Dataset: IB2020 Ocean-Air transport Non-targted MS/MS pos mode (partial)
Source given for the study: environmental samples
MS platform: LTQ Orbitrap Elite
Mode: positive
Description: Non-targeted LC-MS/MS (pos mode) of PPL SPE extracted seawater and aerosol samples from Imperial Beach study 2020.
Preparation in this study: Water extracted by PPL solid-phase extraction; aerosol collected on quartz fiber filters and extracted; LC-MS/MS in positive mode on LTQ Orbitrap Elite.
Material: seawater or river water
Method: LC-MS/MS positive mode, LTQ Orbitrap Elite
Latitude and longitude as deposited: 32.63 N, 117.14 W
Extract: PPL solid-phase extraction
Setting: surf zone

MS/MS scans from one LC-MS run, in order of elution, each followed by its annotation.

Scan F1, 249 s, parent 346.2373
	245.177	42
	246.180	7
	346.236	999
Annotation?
Ion formula C21H32NO3+; adduct and structure open.
Peaks: 346.236: C21H32NO3+ (precursor); 245.177: C16H23NO+•

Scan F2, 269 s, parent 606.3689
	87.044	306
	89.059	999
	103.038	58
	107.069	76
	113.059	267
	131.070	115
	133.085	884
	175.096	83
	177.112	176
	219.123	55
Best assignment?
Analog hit: dodecaethylene glycol | OCCOCCOCCOCCOCCOCCOCCOCCOCCOCCOCCOCCO | [M+NH4]+ | delta +42.0106 | +C2H2O. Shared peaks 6, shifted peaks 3. Formula C26H52O14, [M+NH4]+. The link is tentative.
Peaks: 177.112: C8H17O4+; 175.096: C8H15O4+; 133.085: C6H13O3+; 131.070: C6H11O3+; 89.059: C4H9O2+; 87.044: C4H7O2+

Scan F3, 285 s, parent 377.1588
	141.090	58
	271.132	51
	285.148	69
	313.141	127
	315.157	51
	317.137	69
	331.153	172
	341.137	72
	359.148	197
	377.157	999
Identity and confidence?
Ion C20H25O7+, likely [M+H]+ of C20H24O7; structure open.
Peaks: 377.157: C20H25O7+ (precursor); 359.148: C20H23O6+; 341.137: C20H21O5+; 331.153: C19H23O5+; 317.137: C18H21O5+; 315.157: C19H23O4+; 313.141: C19H21O4+; 285.148: C18H21O3+; 271.132: C17H19O3+; 141.090: C8H13O2+
